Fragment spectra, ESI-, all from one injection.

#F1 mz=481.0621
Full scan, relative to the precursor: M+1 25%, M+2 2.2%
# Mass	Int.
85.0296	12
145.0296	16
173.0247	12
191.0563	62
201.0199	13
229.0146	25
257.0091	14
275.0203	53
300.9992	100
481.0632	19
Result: C20H17O14-; most likely C20H18O14 as [M-H]-. No structure assigned. Likely class: Tannins. Confidence 0.97. Eluted at 0.5 min. Collision energy 60.
Annotated peaks: 85.0296 C4H5O2- | 145.0296 C9H5O2- | 275.0203 C13H7O7- | 481.0632 precursor

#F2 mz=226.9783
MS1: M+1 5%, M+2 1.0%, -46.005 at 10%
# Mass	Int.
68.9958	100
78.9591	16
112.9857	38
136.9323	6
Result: Composition C4HF6O4-; not identified further. Likely class: Carboxylic acids and derivatives. Confidence 0.98. Eluted at 0.4 min. Collision energy 60.
Annotated peaks: 68.9958 CF3- | 112.9857 C2F3O2-

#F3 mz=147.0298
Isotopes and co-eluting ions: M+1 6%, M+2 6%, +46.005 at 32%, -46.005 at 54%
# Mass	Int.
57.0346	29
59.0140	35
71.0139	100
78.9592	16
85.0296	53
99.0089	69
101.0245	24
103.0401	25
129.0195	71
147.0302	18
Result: Composition C5H7O5-; not identified further. Confidence 1.00. Eluted at 0.8 min. Collision energy 60.
Annotated peaks: 57.0346 C3H5O- loss of C2H2O4 | 59.0140 C2H3O2- loss of C3H4O3 | 71.0139 C3H3O2- loss of C2H4O3 | 85.0296 C4H5O2- loss of CH2O3 | 99.0089 C4H3O3- loss of CH4O2 | 101.0245 C4H5O3- loss of CH2O2 | 103.0401 C4H7O3- loss of CO2 | 129.0195 C5H5O4- loss of H2O | 147.0302 precursor

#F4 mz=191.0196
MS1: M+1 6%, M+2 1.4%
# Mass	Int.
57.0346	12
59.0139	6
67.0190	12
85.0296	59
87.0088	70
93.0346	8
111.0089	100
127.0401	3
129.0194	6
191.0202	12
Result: C6H8O7, seen as [M-H]-. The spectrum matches Citric acid, O=C(O)CC(O)(CC(=O)O)C(=O)O (MSI level 2). Class: Carboxylic acids and derivatives. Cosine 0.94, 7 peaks. Eluted at 0.7 min. Collision energy 60.
Annotated peaks: 57.0346 C3H5O- | 59.0139 C2H3O2- acetate or sugar cross-ring ion | 67.0190 C4H3O- | 85.0296 C4H5O2- | 87.0088 C3H3O3- | 111.0089 C5H3O3- loss of CH4O4 | 129.0194 C5H5O4- loss of CH2O3 | 191.0202 precursor

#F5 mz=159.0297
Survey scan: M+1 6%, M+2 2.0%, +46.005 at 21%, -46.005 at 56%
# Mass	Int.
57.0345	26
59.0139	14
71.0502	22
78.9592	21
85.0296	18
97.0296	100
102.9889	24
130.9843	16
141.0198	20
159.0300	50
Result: Composition C6H7O5-; not identified further. Confidence 1.00. Eluted at 0.8 min. Collision energy 60.
Annotated peaks: 57.0345 C3H5O- | 59.0139 C2H3O2- | 71.0502 C4H7O- loss of C2O4 | 85.0296 C4H5O2- loss of C2H2O3 | 97.0296 C5H5O2- loss of CH2O3 | 141.0198 C6H5O4- loss of H2O | 159.0300 precursor

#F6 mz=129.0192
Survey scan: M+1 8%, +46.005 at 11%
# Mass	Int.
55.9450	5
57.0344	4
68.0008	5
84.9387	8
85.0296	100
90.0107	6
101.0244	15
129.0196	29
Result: Composition C5H5O4-; not identified further. Confidence 1.00. Eluted at 0.8 min. Collision energy 60.
Annotated peaks: 57.0344 C3H5O- loss of C2O3 | 85.0296 C4H5O2- loss of CO2 | 101.0244 C4H5O3- loss of CO | 129.0196 precursor

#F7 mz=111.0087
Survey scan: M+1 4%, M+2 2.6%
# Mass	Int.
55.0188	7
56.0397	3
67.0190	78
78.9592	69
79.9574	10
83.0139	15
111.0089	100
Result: C5H3O3-; most likely C5H4O3 as [M-H]-. No structure assigned. Confidence 0.99. Eluted at 0.7 min. Collision energy 60.
Annotated peaks: 55.0188 C3H3O- loss of C2O2 | 67.0190 C4H3O- loss of CO2 | 83.0139 C4H3O2- loss of CO | 111.0089 precursor
Structure candidates for C5H4O3 [M-H]-, most likely first: O=C1C=CC(=CO)O1 (in silico) 0.14 | 3-hydroxy-2H-pyran-2-one, O=c1occcc1O 0.08 | Citraconic anhydride, CC1=CC(=O)OC1=O 0.05 | none of these 0.73

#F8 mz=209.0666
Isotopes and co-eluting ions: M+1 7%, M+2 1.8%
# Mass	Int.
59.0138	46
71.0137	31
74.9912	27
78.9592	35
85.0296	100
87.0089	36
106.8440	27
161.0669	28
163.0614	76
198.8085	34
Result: Composition C7H13O7-; not identified further. Confidence 0.98. Eluted at 0.6 min. Collision energy 60.
Annotated peaks: 59.0138 C2H3O2- | 71.0137 C3H3O2- | 85.0296 C4H5O2- | 87.0089 C3H3O3- | 163.0614 C6H11O5- loss of CH2O2

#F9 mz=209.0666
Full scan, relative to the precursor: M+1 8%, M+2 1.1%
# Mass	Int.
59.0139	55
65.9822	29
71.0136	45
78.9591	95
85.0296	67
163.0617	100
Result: Composition C7H13O7-; not identified further. Likely class: Organooxygen compounds. Confidence 1.00. Eluted at 0.8 min. Collision energy 60.
Annotated peaks: 59.0139 C2H3O2- | 71.0136 C3H3O2- | 85.0296 C4H5O2- | 163.0617 C6H11O5- loss of CH2O2

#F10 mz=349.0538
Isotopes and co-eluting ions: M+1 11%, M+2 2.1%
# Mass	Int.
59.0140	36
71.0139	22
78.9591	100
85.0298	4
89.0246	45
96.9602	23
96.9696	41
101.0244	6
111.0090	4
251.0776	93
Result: Composition C9H18O12P-; not identified further. Confidence 0.94. Eluted at 0.8 min. Collision energy 60.
Annotated peaks: 59.0140 C2H3O2- | 71.0139 C3H3O2- | 78.9591 O3P- | 85.0298 C4H5O2- | 89.0246 C3H5O3- | 96.9696 H2O4P- | 101.0244 C4H5O3- | 251.0776 C9H15O8- loss of H3PO4

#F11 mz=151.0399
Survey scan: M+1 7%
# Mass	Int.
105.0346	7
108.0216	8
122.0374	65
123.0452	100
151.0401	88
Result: Composition C8H7O3-; not identified further. Confidence 1.00. Eluted at 0.3 min. Collision energy 60.
Annotated peaks: 105.0346 C7H5O- loss of CH2O2 | 122.0374 C7H6O2-• | 123.0452 C7H7O2- loss of CO | 151.0401 precursor

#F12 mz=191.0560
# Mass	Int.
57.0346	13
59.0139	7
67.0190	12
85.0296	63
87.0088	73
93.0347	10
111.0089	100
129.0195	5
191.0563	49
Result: Composition C7H11O6-; not identified further. Likely class: Organooxygen compounds. Possibly formed in the source. Confidence 1.00. Eluted at 0.7 min. Collision energy 60.
Annotated peaks: 57.0346 C3H5O- | 59.0139 C2H3O2- | 67.0190 C4H3O- | 85.0296 C4H5O2- | 87.0088 C3H3O3- | 93.0347 C6H5O- loss of CH6O5 | 111.0089 C5H3O3- loss of C2H8O3 | 129.0195 C5H5O4- loss of C2H6O2 | 191.0563 precursor

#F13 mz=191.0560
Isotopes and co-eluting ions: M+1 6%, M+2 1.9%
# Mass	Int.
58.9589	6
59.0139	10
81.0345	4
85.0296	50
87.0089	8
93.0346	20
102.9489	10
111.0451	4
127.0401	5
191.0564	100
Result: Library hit: Quinic acid; C7H12O6; [M-H]-; O=C(O)C1(O)CC(O)C(O)C(O)C1. (Organooxygen compounds). Eluted at 0.3 min. Collision energy 60.
Annotated peaks: 59.0139 C2H3O2- acetate or sugar cross-ring ion | 81.0345 C5H5O- | 85.0296 C4H5O2- | 87.0089 C3H3O3- | 93.0346 C6H5O- loss of CH6O5 | 111.0451 C6H7O2- loss of CH4O4 | 127.0401 C6H7O3- loss of CH2O2 + H2O | 191.0564 precursor

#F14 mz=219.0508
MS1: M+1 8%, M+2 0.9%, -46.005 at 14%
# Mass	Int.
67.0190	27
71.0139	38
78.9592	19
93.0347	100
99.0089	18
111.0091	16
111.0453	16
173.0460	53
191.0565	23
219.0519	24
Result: Composition C8H11O7-; not identified further. Confidence 1.00. Eluted at 0.7 min. Collision energy 60.
Annotated peaks: 67.0190 C4H3O- | 71.0139 C3H3O2- | 93.0347 C6H5O- | 99.0089 C4H3O3- | 111.0091 C5H3O3- | 111.0453 C6H7O2- | 173.0460 C7H9O5- loss of CH2O2 | 191.0565 C7H11O6- loss of CO | 219.0519 precursor

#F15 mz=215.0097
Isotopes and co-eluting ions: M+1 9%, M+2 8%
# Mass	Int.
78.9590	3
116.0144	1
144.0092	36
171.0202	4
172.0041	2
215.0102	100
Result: C10H3N2O4-; most likely C10H4N2O4 as [M-H]-. No structure assigned. Confidence 0.99. Eluted at 0.7 min. Collision energy 60.
Structure candidates for C10H4N2O4 [M-H]-, most likely first: pyrrolo[3,4-f]isoindole-1,3,5,7-tetrone, O=c1[nH]c(=O)c2cc3c(=O)[nH]c(=O)c3cc12 0.49 | pyrrolo[3,4-e]isoindole-1,3,6,8-tetrone, O=c1[nH]c(=O)c2c1ccc1c(=O)[nH]c(=O)c12 0.11 | 3,5-diiminofuro[3,4-f][2]benzofuran-1,7-dione, N=c1oc(=O)c2cc3c(=O)oc(=N)c3cc12 0.04 | none of these 0.36

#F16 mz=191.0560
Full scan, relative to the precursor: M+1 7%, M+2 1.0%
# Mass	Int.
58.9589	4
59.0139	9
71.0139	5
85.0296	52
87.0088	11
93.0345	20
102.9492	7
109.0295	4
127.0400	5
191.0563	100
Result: Level 2: Quinic acid | C7H12O6 | [M-H]- | O=C(O)C1(O)CC(O)C(O)C(O)C1. (Organooxygen compounds). Eluted at 0.2 min. Collision energy 60.
Annotated peaks: 59.0139 C2H3O2- acetate or sugar cross-ring ion | 71.0139 C3H3O2- | 85.0296 C4H5O2- | 87.0088 C3H3O3- | 93.0345 C6H5O- loss of CH6O5 | 109.0295 C6H5O2- loss of CH6O4 | 127.0400 C6H7O3- loss of CH2O2 + H2O | 191.0563 precursor

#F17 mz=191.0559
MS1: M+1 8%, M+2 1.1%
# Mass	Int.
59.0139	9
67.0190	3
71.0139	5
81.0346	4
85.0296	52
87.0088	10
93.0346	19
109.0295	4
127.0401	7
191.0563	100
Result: Neutral formula C7H12O6 ([M-H]-); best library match Quinic acid, SMILES O=C(O)C1(O)CC(O)C(O)C(O)C1. Belongs to Organic oxygen compounds > Organooxygen compounds. Eluted at 0.5 min. Collision energy 60.
Annotated peaks: 59.0139 C2H3O2- acetate or sugar cross-ring ion | 67.0190 C4H3O- | 71.0139 C3H3O2- | 81.0346 C5H5O- | 85.0296 C4H5O2- | 87.0088 C3H3O3- | 93.0346 C6H5O- loss of CH6O5 | 109.0295 C6H5O2- loss of CH6O4 | 127.0401 C6H7O3- loss of CH2O2 + H2O | 191.0563 precursor

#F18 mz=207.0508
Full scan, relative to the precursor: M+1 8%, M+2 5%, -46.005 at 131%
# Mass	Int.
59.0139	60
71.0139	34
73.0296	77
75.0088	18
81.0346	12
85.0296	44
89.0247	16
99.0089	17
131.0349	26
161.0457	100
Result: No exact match. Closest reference: Ribono-1,4-lactone, O=C1OC(CO)C(O)C1O ([M+HCOO]- 193.0354), shifted by +14.0157 (+CH2). 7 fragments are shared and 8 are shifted. That gives C6H10O5 ([M+HCOO]-). The scaffold is a hypothesis. Eluted at 0.7 min. Collision energy 60.
Annotated peaks: 59.0139 C2H3O2- | 71.0139 C3H3O2- | 73.0296 C3H5O2- | 75.0088 C2H3O3- | 81.0346 C5H5O- | 85.0296 C4H5O2- | 89.0247 C3H5O3- | 99.0089 C4H3O3- | 161.0457 C6H9O5- loss of CH2O2

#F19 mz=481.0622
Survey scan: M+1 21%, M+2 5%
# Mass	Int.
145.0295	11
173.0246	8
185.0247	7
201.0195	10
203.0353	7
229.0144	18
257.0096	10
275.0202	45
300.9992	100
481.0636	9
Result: C20H17O14-; most likely C20H18O14 as [M-H]-. No structure assigned. Likely class: Tannins. Confidence 1.00. Eluted at 0.8 min. Collision energy 60.
Annotated peaks: 145.0295 C9H5O2- | 203.0353 C11H7O4- | 275.0202 C13H7O7- | 481.0636 precursor

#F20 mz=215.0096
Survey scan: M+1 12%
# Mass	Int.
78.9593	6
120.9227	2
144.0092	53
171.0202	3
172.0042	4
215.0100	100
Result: C10H3N2O4-; most likely C10H4N2O4 as [M-H]-. No structure assigned. Confidence 0.99. Eluted at 0.1 min. Collision energy 60.
Structure candidates for C10H4N2O4 [M-H]-, most likely first: pyrrolo[3,4-f]isoindole-1,3,5,7-tetrone, O=c1[nH]c(=O)c2cc3c(=O)[nH]c(=O)c3cc12 0.49 | pyrrolo[3,4-e]isoindole-1,3,6,8-tetrone, O=c1[nH]c(=O)c2c1ccc1c(=O)[nH]c(=O)c12 0.11 | 3,5-diiminofuro[3,4-f][2]benzofuran-1,7-dione, N=c1oc(=O)c2cc3c(=O)oc(=N)c3cc12 0.04 | none of these 0.36

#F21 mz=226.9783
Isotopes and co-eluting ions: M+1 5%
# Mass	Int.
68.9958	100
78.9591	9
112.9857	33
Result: Composition C4HF6O4-; not identified further. Likely class: Carboxylic acids and derivatives. Confidence 0.98. Eluted at 0.7 min. Collision energy 60.
Annotated peaks: 68.9958 CF3- | 112.9857 C2F3O2-

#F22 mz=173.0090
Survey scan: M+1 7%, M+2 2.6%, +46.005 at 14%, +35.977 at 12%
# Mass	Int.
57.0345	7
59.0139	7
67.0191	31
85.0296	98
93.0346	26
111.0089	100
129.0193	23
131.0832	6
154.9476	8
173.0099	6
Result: Composition C6H5O6-; not identified further. Likely class: Carboxylic acids and derivatives. Confidence 1.00. Eluted at 0.7 min. Collision energy 60.
Annotated peaks: 57.0345 C3H5O- | 59.0139 C2H3O2- | 67.0191 C4H3O- | 85.0296 C4H5O2- loss of C2O4 | 111.0089 C5H3O3- loss of CH2O3 | 129.0193 C5H5O4- loss of CO2 | 173.0099 precursor

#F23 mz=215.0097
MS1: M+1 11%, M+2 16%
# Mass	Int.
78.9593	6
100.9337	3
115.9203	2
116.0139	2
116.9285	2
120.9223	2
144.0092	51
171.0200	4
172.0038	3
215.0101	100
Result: C10H3N2O4-; most likely C10H4N2O4 as [M-H]-. No structure assigned. Confidence 0.98. Eluted at 0.9 min. Collision energy 60.
Structure candidates for C10H4N2O4 [M-H]-, most likely first: pyrrolo[3,4-f]isoindole-1,3,5,7-tetrone, O=c1[nH]c(=O)c2cc3c(=O)[nH]c(=O)c3cc12 0.49 | pyrrolo[3,4-e]isoindole-1,3,6,8-tetrone, O=c1[nH]c(=O)c2c1ccc1c(=O)[nH]c(=O)c12 0.11 | 3,5-diiminofuro[3,4-f][2]benzofuran-1,7-dione, N=c1oc(=O)c2cc3c(=O)oc(=N)c3cc12 0.04 | none of these 0.36

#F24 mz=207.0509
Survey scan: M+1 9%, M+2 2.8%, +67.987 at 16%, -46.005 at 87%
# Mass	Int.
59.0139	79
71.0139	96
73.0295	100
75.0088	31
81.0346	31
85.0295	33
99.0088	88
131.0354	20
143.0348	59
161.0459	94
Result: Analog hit: Ribono-1,4-lactone | O=C1OC(CO)C(O)C1O | [M+HCOO]- | delta +14.0157 | +CH2. 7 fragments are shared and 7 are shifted. So [M+HCOO]- of C6H10O5. The link is tentative. Eluted at 0.8 min. Collision energy 60.
Annotated peaks: 59.0139 C2H3O2- | 71.0139 C3H3O2- | 73.0295 C3H5O2- | 75.0088 C2H3O3- | 81.0346 C5H5O- | 85.0295 C4H5O2- | 99.0088 C4H3O3- | 143.0348 C6H7O4- loss of CH2O2 + H2O | 161.0459 C6H9O5- loss of CH2O2

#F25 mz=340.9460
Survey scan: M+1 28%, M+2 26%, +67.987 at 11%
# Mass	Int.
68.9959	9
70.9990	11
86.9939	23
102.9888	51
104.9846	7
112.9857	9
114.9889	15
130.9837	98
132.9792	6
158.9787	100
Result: Unassigned. Eluted at 0.4 min. Collision energy 60.

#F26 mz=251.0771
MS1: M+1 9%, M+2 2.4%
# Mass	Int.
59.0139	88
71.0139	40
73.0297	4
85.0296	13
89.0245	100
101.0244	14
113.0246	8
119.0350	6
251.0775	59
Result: Composition C9H15O8-; not identified further. Confidence 1.00. Eluted at 0.7 min. Collision energy 60.
Annotated peaks: 59.0139 C2H3O2- | 71.0139 C3H3O2- | 73.0297 C3H5O2- | 85.0296 C4H5O2- | 89.0245 C3H5O3- | 101.0244 C4H5O3- | 113.0246 C5H5O3- | 119.0350 C4H7O4- | 251.0775 precursor

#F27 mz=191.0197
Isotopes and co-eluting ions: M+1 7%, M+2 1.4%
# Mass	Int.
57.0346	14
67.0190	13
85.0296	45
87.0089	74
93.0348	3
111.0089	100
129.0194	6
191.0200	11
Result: Neutral formula C6H8O7 ([M-H]-); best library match Citric acid, SMILES O=C(O)CC(O)(CC(=O)O)C(=O)O. Class: Carboxylic acids and derivatives. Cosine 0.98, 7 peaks. Eluted at 0.8 min. Collision energy 60.
Annotated peaks: 57.0346 C3H5O- | 67.0190 C4H3O- | 85.0296 C4H5O2- | 87.0089 C3H3O3- | 111.0089 C5H3O3- loss of CH4O4 | 129.0194 C5H5O4- loss of CH2O3 | 191.0200 precursor

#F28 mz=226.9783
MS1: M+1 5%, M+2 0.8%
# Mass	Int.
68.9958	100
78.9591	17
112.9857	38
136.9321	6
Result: Composition C4HF6O4-; not identified further. Likely class: Carboxylic acids and derivatives. Confidence 0.98. Eluted at 0.1 min. Collision energy 60.
Annotated peaks: 68.9958 CF3- | 112.9857 C2F3O2-

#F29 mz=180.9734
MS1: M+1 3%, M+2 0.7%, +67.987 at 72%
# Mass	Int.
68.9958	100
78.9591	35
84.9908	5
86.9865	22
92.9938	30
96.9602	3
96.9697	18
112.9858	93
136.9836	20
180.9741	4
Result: Unassigned. Eluted at 0.4 min. Collision energy 60.

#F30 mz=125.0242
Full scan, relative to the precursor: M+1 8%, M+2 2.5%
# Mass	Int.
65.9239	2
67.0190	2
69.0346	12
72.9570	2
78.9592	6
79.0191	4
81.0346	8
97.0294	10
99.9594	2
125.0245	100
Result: Composition C6H5O3-; not identified further. Likely class: Phenols. Confidence 1.00. Eluted at 0.1 min. Collision energy 60.
Annotated peaks: 67.0190 C4H3O- loss of C2H2O2 | 69.0346 C4H5O- loss of C2O2 | 79.0191 C5H3O- loss of CH2O2 | 81.0346 C5H5O- loss of CO2 | 97.0294 C5H5O2- loss of CO | 125.0245 precursor

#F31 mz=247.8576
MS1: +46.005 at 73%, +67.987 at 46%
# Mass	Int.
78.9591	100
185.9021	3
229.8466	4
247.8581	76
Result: Not annotated. Eluted at 0.1 min. Collision energy 60.

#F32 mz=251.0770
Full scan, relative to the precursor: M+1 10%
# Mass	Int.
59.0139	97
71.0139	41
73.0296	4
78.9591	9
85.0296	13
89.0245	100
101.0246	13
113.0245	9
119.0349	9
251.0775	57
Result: C9H15O8-; most likely C9H16O8 as [M-H]-. No structure assigned. Confidence 0.98. Eluted at 0.6 min. Collision energy 60.
Annotated peaks: 59.0139 C2H3O2- | 71.0139 C3H3O2- | 73.0296 C3H5O2- | 85.0296 C4H5O2- | 89.0245 C3H5O3- | 101.0246 C4H5O3- | 113.0245 C5H5O3- | 119.0349 C4H7O4- | 251.0775 precursor
Structure candidates for C9H16O8 [M-H]-, most likely first: CC(OC1OC(CO)C(O)C(O)C1O)C(=O)O (in silico) 0.15 | none of these 0.85

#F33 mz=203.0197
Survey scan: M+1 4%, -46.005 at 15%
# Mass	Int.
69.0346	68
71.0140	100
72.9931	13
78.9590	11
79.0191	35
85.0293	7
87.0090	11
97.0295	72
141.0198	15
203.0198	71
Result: Composition C7H7O7-; not identified further. Confidence 1.00. Eluted at 0.7 min. Collision energy 60.
Annotated peaks: 69.0346 C4H5O- | 71.0140 C3H3O2- | 72.9931 C2HO3- | 79.0191 C5H3O- | 85.0293 C4H5O2- | 87.0090 C3H3O3- | 97.0295 C5H5O2- | 141.0198 C6H5O4- loss of CH2O3 | 203.0198 precursor

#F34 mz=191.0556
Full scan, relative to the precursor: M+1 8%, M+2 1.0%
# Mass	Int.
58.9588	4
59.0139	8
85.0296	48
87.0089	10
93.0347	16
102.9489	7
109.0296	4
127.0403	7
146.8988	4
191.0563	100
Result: Level 2: Quinic acid | C7H12O6 | [M-H]- | O=C(O)C1(O)CC(O)C(O)C(O)C1. Class: Organic oxygen compounds > Organooxygen compounds. Eluted at 0.0 min. Collision energy 60.
Annotated peaks: 59.0139 C2H3O2- acetate or sugar cross-ring ion | 85.0296 C4H5O2- | 87.0089 C3H3O3- | 93.0347 C6H5O- loss of CH6O5 | 109.0296 C6H5O2- loss of CH6O4 | 127.0403 C6H7O3- loss of CH2O2 + H2O | 191.0563 precursor

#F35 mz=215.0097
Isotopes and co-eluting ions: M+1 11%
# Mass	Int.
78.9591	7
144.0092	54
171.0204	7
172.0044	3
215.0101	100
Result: C10H3N2O4-; most likely C10H4N2O4 as [M-H]-. No structure assigned. Confidence 0.99. Eluted at 0.4 min. Collision energy 60.
Structure candidates for C10H4N2O4 [M-H]-, most likely first: pyrrolo[3,4-f]isoindole-1,3,5,7-tetrone, O=c1[nH]c(=O)c2cc3c(=O)[nH]c(=O)c3cc12 0.49 | pyrrolo[3,4-e]isoindole-1,3,6,8-tetrone, O=c1[nH]c(=O)c2c1ccc1c(=O)[nH]c(=O)c12 0.11 | 3,5-diiminofuro[3,4-f][2]benzofuran-1,7-dione, N=c1oc(=O)c2cc3c(=O)oc(=N)c3cc12 0.04 | none of these 0.36

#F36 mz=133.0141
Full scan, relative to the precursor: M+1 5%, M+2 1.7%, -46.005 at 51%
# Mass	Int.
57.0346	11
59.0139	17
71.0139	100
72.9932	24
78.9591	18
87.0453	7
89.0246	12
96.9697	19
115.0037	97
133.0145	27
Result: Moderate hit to Malic acid, O=C(O)CC(O)C(=O)O; C4H6O5 as [M-H]-. The formula is firmer than the structure. (Hydroxy acids and derivatives). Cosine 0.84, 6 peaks. Eluted at 0.8 min. Collision energy 60.
Annotated peaks: 59.0139 C2H3O2- loss of C2H2O3 | 71.0139 C3H3O2- loss of CH2O3 | 72.9932 C2HO3- loss of C2H4O2 | 89.0246 C3H5O3- loss of CO2 | 115.0037 C4H3O4- loss of H2O | 133.0145 precursor

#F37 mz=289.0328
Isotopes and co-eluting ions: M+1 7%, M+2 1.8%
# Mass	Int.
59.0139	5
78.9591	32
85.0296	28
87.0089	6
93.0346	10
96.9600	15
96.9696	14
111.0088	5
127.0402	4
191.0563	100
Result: C7H14O10P-; most likely C7H15O10P as [M-H]-. No structure assigned. Confidence 0.86. Eluted at 0.7 min. Collision energy 60.
Annotated peaks: 59.0139 C2H3O2- | 78.9591 O3P- | 85.0296 C4H5O2- | 87.0089 C3H3O3- | 93.0346 C6H5O- | 96.9696 H2O4P- | 111.0088 C5H3O3- | 191.0563 C7H11O6- loss of H3PO4
Structure candidates for C7H15O10P [M-H]-, most likely first: O=C(O)C(O)CC(O)C(O)C(O)COP(=O)(O)O (in silico) 0.07 | CC(O)(C(=O)O)C(O)C(O)C(O)COP(=O)(O)O (in silico) 0.05 | none of these 0.88

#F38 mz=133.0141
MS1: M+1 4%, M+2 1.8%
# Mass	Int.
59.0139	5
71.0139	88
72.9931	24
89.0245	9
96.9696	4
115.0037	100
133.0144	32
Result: Composition C4H5O5-; not identified further. Likely class: Hydroxy acids and derivatives. Confidence 1.00. Eluted at 0.7 min. Collision energy 60.
Annotated peaks: 59.0139 C2H3O2- loss of C2H2O3 | 71.0139 C3H3O2- loss of CH2O3 | 72.9931 C2HO3- loss of C2H4O2 | 89.0245 C3H5O3- loss of CO2 | 115.0037 C4H3O4- loss of H2O | 133.0144 precursor

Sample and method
Source: Quercus ilex
Instrument: Thermo Q Exactive Orbitrap
Material: leaf
Treatment: control (watered, not inoculated)
Method: negative mode
Time: day 12
Sample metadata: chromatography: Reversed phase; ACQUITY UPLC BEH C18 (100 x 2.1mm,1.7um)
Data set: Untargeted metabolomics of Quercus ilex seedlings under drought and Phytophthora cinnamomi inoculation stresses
